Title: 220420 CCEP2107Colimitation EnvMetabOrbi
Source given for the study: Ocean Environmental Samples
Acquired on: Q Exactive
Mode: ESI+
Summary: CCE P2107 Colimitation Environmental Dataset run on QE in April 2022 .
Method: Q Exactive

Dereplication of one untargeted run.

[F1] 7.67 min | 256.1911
[81.0701]=192 C6H9+, [83.0858]=86 C6H11+, [85.0651]=50 C5H9O+, [86.0601]=43 C4H8NO+, [91.0544]=67 C7H7+, [93.0701]=122 C7H9+, [95.0857]=539 C7H11+, [97.0650]=64 C6H9O+, [97.1015]=78 C7H13+, [100.0757]=74 C5H10NO+, [105.0700]=93 C8H9+, [107.0857]=98 C8H11+, [109.1014]=512 C8H13+, [111.0804]=64 C7H11O+, [114.0914]=103 C6H12NO+, [119.0858]=256 C9H11+, [121.1013]=86 C9H13+, [123.0808]=61 C8H11O+, [126.0914]=46 C7H12NO+, [128.1071]=47 C7H14NO+, [133.1013]=308 C10H13+, [135.1169]=106 C10H15+, [137.0964]=65 C9H13O+, [147.1170]=159 C11H15+, [149.1329]=106 C11H17+, [151.1485]=151 C11H19+, [175.1484]=999 C13H19+ loss of CH7NO3, [192.1746]=77 C13H22N+ loss of CH2O2 + H2O, [193.1589]=665 C13H21O+ loss of CH5NO2, [210.1855]=907 C13H24NO+ loss of CH2O2, [221.1542]=56 C14H21O2+ loss of H2O + NH3, [238.1805]=893 C14H24NO2+ loss of H2O
-> Ion C14H26NO3+, likely [M+H]+ of C14H25NO3; structure open. Confidence 0.90.

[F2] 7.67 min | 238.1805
[79.0545]=77 C6H7+, [81.0701]=360 C6H9+, [83.0858]=154 C6H11+, [85.0650]=69 C5H9O+, [86.0602]=62 C4H8NO+, [91.0543]=103 C7H7+, [93.0701]=172 C7H9+, [95.0857]=854 C7H11+, [97.0650]=83 C6H9O+, [97.1015]=96 C7H13+, [99.0806]=45 C6H11O+, [100.0760]=145 C5H10NO+, [105.0701]=104 C8H9+, [107.0856]=144 C8H11+, [109.1013]=751 C8H13+, [111.0805]=98 C7H11O+, [114.0915]=146 C6H12NO+, [119.0858]=350 C9H11+, [121.1012]=128 C9H13+, [123.0804]=88 C8H11O+, [126.0918]=61 C7H12NO+, [128.1070]=67 C7H14NO+, [133.1014]=375 C10H13+, [135.1168]=175 C10H15+, [137.0961]=88 C9H13O+, [140.1069]=78 C8H14NO+ loss of C6H10O, [147.1169]=151 C11H15+ loss of C3H9NO2, [149.1324]=158 C11H17+ loss of C3H7NO2, [151.1118]=45 C10H15O+ loss of C4H9NO, [151.1483]=184 C11H19+ loss of C3H5NO2, [167.1535]=51, [175.1484]=999 C13H19+ loss of CH5NO2, [192.1747]=63 C13H22N+ loss of CH2O2, [193.1589]=423 C13H21O+ loss of CH3NO, [210.1854]=406 C13H24NO+ loss of CO, [238.1796]=189 C14H24NO2+ (precursor)
-> The ion is C14H24NO2+. Confidence 0.97.

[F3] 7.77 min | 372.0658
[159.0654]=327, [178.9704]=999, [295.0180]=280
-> No confident match or formula.

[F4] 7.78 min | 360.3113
[80.9480]=23, [81.0700]=18 C6H9+, [83.0857]=25 C6H11+, [84.1064]=10, [88.0759]=131 C4H10NO+, [97.0649]=17 C6H9O+, [97.1013]=12 C7H13+, [106.0864]=256 C4H12NO2+, [107.0857]=15 C8H11+, [109.1011]=16 C8H13+, [111.0805]=12 C7H11O+, [121.1013]=14 C9H13+, [135.1171]=17 C10H15+, [314.8464]=18, [314.8794]=16, [342.3001]=81 C20H40NO3+ loss of H2O, [360.3112]=999 C20H42NO4+ (precursor)
-> Ion C20H42NO4+, likely [M+H]+ of C20H41NO4; structure open. Class: Fatty Acyls. Confidence 0.95.
Ranked candidates for C20H41NO4 [M+H]+: 16-hydroxy-N,N-bis(2-hydroxyethyl)hexadecanamide, O=C(CCCCCCCCCCCCCCCO)N(CCO)CCO, p=0.51; something else, p=0.49

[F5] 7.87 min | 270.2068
[79.0545]=123 C6H7+, [81.0702]=291 C6H9+, [83.0857]=270 C6H11+, [91.0544]=131 C7H7+, [93.0700]=367 C7H9+, [95.0859]=376 C7H11+, [97.0649]=167 C6H9O+, [97.1011]=148 C7H13+, [107.0857]=231 C8H11+, [109.1012]=313 C8H13+, [111.0804]=132 C7H11O+, [119.0857]=372 C9H11+, [121.1012]=356 C9H13+, [123.0807]=176 C8H11O+, [123.1170]=316 C9H15+, [125.0964]=199 C8H13O+, [133.1015]=536 C10H13+, [135.1167]=200 C10H15+, [137.0961]=213 C9H13O+, [139.1120]=167 C9H15O+, [147.1170]=161 C11H15+, [149.1330]=174 C11H17+, [151.1125]=129 C10H15O+, [161.1324]=150 C12H17+, [169.1233]=143 C10H17O2+, [189.1636]=751 C14H21+ loss of CH7NO3, [199.1489]=277 C15H19+ loss of H9NO3, [207.1374]=120 C13H19O2+ loss of C2H9NO, [207.1748]=619 C14H23O+ loss of CH5NO2, [212.1649]=328 C12H22NO2+ loss of C3H6O, [217.1595]=224 C15H21O+ loss of 2 H2O + NH3, [225.1851]=265 C14H25O2+ loss of CH3NO, [235.1694]=999 C15H23O2+ loss of H2O + NH3, [252.1958]=122 C15H26NO2+ loss of H2O, [253.1797]=443 C15H25O3+ loss of NH3, [270.2056]=515 C15H28NO3+ (precursor)
-> The ion is C15H28NO3+. Confidence 1.00.

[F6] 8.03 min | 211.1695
[79.0543]=150 C6H7+, [80.9481]=552, [81.0701]=494 C6H9+, [82.9451]=65, [83.0494]=66 C5H7O+, [83.0858]=294 C6H11+, [85.0650]=74 C5H9O+, [91.0542]=137 C7H7+, [93.0698]=194 C7H9+, [95.0856]=999 C7H11+, [97.0649]=128 C6H9O+, [97.1012]=249 C7H13+, [105.0699]=149 C8H9+, [107.0855]=170 C8H11+, [109.0649]=55 C7H9O+, [109.1013]=553 C8H13+, [111.0804]=103 C7H11O+, [119.0858]=336, [121.1012]=100 C9H13+ loss of C4H10O2, [123.0805]=237 C8H11O+ loss of C5H12O, [123.1170]=69 C9H15+ loss of C4H8O2, [133.1013]=323 C10H13+ loss of C3H10O2, [135.1166]=146 C10H15+ loss of C3H8O2, [137.0962]=133 C9H13O+ loss of C4H10O, [140.1266]=53, [147.1171]=217 C11H15+ loss of C2H8O2, [149.1328]=130 C11H17+ loss of C2H6O2, [151.1118]=83 C10H15O+ loss of C3H8O, [151.1481]=88 C11H19+ loss of C2H4O2, [153.0912]=83 C9H13O2+ loss of C4H10, [165.1274]=65 C11H17O+ loss of C2H6O, [168.1580]=69, [175.1484]=649 C13H19+ loss of 2 H2O, [193.1227]=71, [193.1589]=224 C13H21O+ loss of H2O, [211.1694]=115 C13H23O2+ (precursor)
-> The ion is C13H23O2+. Confidence 1.00.

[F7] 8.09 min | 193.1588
[81.0701]=281 C6H9+, [83.0856]=65 C6H11+, [91.0543]=198 C7H7+, [93.0701]=157 C7H9+, [95.0032]=67, [95.0856]=424 C7H11+ loss of C6H10O, [105.0698]=167 C8H9+ loss of C5H12O, [107.0857]=147 C8H11+ loss of C5H10O, [109.1012]=277 C8H13+ loss of C5H8O, [119.0857]=414 C9H11+ loss of C4H10O, [121.1013]=98 C9H13+ loss of C4H8O, [129.0210]=71, [133.1013]=404 C10H13+ loss of C3H8O, [135.1171]=157 C10H15+ loss of C3H6O, [137.0961]=69 C9H13O+ loss of C4H8, [147.1172]=218 C11H15+ loss of C2H6O, [149.1329]=163 C11H17+ loss of C2H4O, [175.1122]=68, [175.1483]=980 C13H19+ loss of H2O, [193.1584]=999 C13H21O+ (precursor)
-> The ion is C13H21O+. Confidence 1.00. Possibly an in-source product of F6.

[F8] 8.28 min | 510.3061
[80.9481]=108, [89.0548]=46, [89.0599]=221, [133.0859]=256, [135.0805]=603 C9H11O+, [161.0962]=133 C11H13O+, [179.1065]=152 C11H15O2+, [223.1332]=999 C13H19O3+, [262.3216]=43, [267.1593]=900 C15H23O4+, [311.1865]=141 C17H27O5+, [314.8793]=60, [337.3754]=44, [371.1640]=45
-> Ion C27H44NO8+, likely [M+NH4]+ of C27H40O8; structure open. Confidence 0.98.
Ranked candidates for C27H40O8 [M+NH4]+: CC(C)(c1ccc(OCCOCCOCCO)cc1)c1ccc(OCCOCCOCCO)cc1, p=0.25; CC(C)(c1ccc(OCCOCCO)cc1)c1ccc(OCCOCCOCCOCCO)cc1 (in silico), p=0.08; CCC(c1ccc(OCCOCCOCCO)cc1)c1ccc(OCCOCCOCCO)cc1, p=0.04; something else, p=0.63

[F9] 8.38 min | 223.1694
[79.0544]=170 C6H7+, [81.0702]=788 C6H9+, [83.0491]=51 C5H7O+, [83.0856]=138 C6H11+, [91.0545]=41 C7H7+, [93.0700]=255 C7H9+, [95.0856]=999 C7H11+, [97.0649]=76 C6H9O+, [97.1014]=58 C7H13+, [107.0856]=234 C8H11+, [109.1014]=287 C8H13+, [111.0807]=76 C7H11O+, [119.0856]=126 C9H11+, [121.1013]=295 C9H13+, [123.0805]=74 C8H11O+, [123.1172]=61 C9H15+, [131.0858]=128, [133.1015]=61 C10H13+ loss of C4H10O2, [135.0804]=63 C9H11O+ loss of C5H12O, [135.1167]=138 C10H15+ loss of C4H8O2, [137.0965]=49 C9H13O+ loss of C5H10O, [145.1014]=156 C11H13+ loss of C3H10O2, [147.1169]=60 C11H15+ loss of C3H8O2, [149.0234]=215, [149.0962]=68 C10H13O+ loss of C4H10O, [161.1330]=53 C12H17+ loss of C2H6O2, [163.1116]=81 C11H15O+ loss of C3H8O, [163.1482]=44 C12H19+ loss of C2H4O2, [164.9204]=65, [165.0913]=56 C10H13O2+ loss of C4H10, [177.1633]=62 C13H21+ loss of CH2O2, [187.1488]=160 C14H19+ loss of 2 H2O, [205.1590]=87 C14H21O+ loss of H2O, [223.1686]=220 C14H23O2+ (precursor)
-> The ion is C14H23O2+. Confidence 1.00.

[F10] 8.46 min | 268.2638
[80.9480]=47, [85.1014]=23 C6H13+, [86.0603]=348 C4H8NO+, [99.9194]=15, [100.0759]=228 C5H10NO+, [134.1797]=16, [218.7788]=15, [233.1550]=24, [243.2290]=14, [268.2638]=999 C17H34NO+ (precursor)
-> The ion is C17H34NO+. Confidence 1.00.
Ranked candidates for C17H33NO [M+H]+: 1-tridecylpyrrolidin-2-one, CCCCCCCCCCCCCN1CCCC1=O, p=0.12; something else, p=0.88

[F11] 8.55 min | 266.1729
[87.0438]=47 C4H7O2+, [89.0596]=269, [133.0862]=54, [151.0966]=135, [161.0590]=59, [249.2061]=60, [266.1722]=999 C13H25NNaO3+ (precursor)
-> The ion is C13H25NNaO3+. This ion alone may not settle the call. Confidence 0.96.

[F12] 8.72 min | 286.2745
[86.0603]=207 C4H8NO+, [95.0857]=46 C7H11+, [100.0759]=118 C5H10NO+, [109.1012]=40 C8H13+, [200.1651]=113 C11H22NO2+ loss of C6H14, [258.2429]=48 C15H32NO2+ loss of C2H4, [268.2295]=83, [268.2639]=999 C17H34NO+ loss of H2O, [286.2749]=405 C17H36NO2+ (precursor)
-> The ion is C17H36NO2+. Confidence 1.00.

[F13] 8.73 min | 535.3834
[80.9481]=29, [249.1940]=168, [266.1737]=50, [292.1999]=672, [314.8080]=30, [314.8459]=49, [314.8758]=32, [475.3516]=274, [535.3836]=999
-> No confident match or formula.

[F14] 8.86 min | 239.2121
[79.0546]=82 C6H7+, [81.0704]=179 C6H9+, [89.0601]=213, [90.9765]=89, [93.0701]=91 C7H9+, [95.0856]=137 C7H11+, [96.0808]=83 C6H10N+, [105.0334]=71 C7H5O+, [107.0856]=81 C8H11+, [109.1013]=89 C8H13+, [110.0965]=125 C7H12N+, [119.0851]=68 C9H11+, [121.1011]=143 C9H13+, [123.0806]=131 C8H11O+, [124.1120]=172 C8H14N+, [133.0859]=70, [133.1012]=57, [135.1168]=74 C10H15+, [137.0962]=46 C9H13O+, [138.1277]=292 C9H16N+, [152.1436]=237 C10H18N+ loss of C4H9NO, [163.0756]=73, [177.1634]=51 C13H21+ loss of CH6N2O, [179.1423]=59, [194.1906]=999 C13H24N+ loss of CH3NO, [204.1749]=97 C14H22N+ loss of H2O + NH3, [221.1162]=59, [221.1542]=66, [222.1847]=209 C14H24NO+ loss of NH3, [239.2117]=110 C14H27N2O+ (precursor)
-> Tentative composition C14H27N2O+. Confidence 0.81.

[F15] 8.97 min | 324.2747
[97.1013]=65 C7H13+, [101.0963]=67 C6H13O+, [115.1119]=601 C7H15O+, [117.0912]=328 C6H13O2+, [173.1539]=999 C10H21O2+, [175.1328]=54 C9H19O3+, [307.2480]=638 C16H35O5+ loss of NH3
-> Ion C16H38NO5+, likely [M+NH4]+ of C16H34O5; structure open. Confidence 0.99.
Ranked candidates for C16H34O5 [M+NH4]+: CCCCOCC(C)OCC(C)OCC(C)OCC(C)O, p=0.45; 3-[3-[3-(3-butoxypropoxy)propoxy]propoxy]propan-1-ol, CCCCOCCCOCCCOCCCOCCCO, p=0.16; 2-[2-[2-(2-butoxypropoxy)propoxy]propoxy]propan-1-ol, CCCCOC(C)COC(C)COC(C)COC(C)CO, p=0.04; something else, p=0.35

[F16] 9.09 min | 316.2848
[85.1013]=76 C6H13+, [88.0758]=113 C4H10NO+, [106.0864]=135 C4H12NO2+, [116.0707]=48 C5H10NO2+, [134.0813]=518 C5H12NO3+, [256.2639]=47 C16H34NO+ loss of C2H4O2, [316.2847]=999 C18H38NO3+ (precursor)
-> The ion is C18H38NO3+. Confidence 0.94.

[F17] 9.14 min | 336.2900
[98.0966]=472 C6H12N+, [116.1072]=548 C6H14NO+, [318.2797]=61 C21H36NO+ loss of H2O, [336.2900]=999 C21H38NO2+ (precursor)
-> Ion C21H38NO2+, likely [M+H]+ of C21H37NO2; structure open. Confidence 0.97.

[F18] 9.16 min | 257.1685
[79.0543]=43 C6H7+, [80.9481]=139, [81.0701]=155 C6H9+, [82.9452]=59, [83.0858]=619 C6H11+, [87.0265]=62 C4H7S+, [95.0856]=182 C7H11+, [97.0649]=70 C6H9O+, [97.1014]=999 C7H13+, [101.0420]=42 C5H9S+, [107.0855]=63 C8H11+, [109.1015]=44 C8H13+, [111.1173]=199 C8H15+, [121.1013]=77 C9H13+, [123.0814]=47 C8H11O+, [129.0735]=54 C7H13S+, [133.1016]=54 C10H13+, [143.0877]=44, [147.1172]=47 C11H15+, [163.1143]=55, [163.1482]=133 C12H19+ loss of CH6N2OS, [179.1068]=56, [181.1590]=81 C12H21O+ loss of CH4N2S, [185.1362]=138 C11H21S+ loss of C2H4N2O, [207.1385]=50, [211.1691]=71, [212.1467]=563 C12H22NS+ loss of CH3NO, [217.9708]=47, [240.1422]=411 C13H22NOS+ loss of NH3, [257.1692]=425 C13H25N2OS+ (precursor)
-> The ion is C13H25N2OS+. Confidence 0.99.
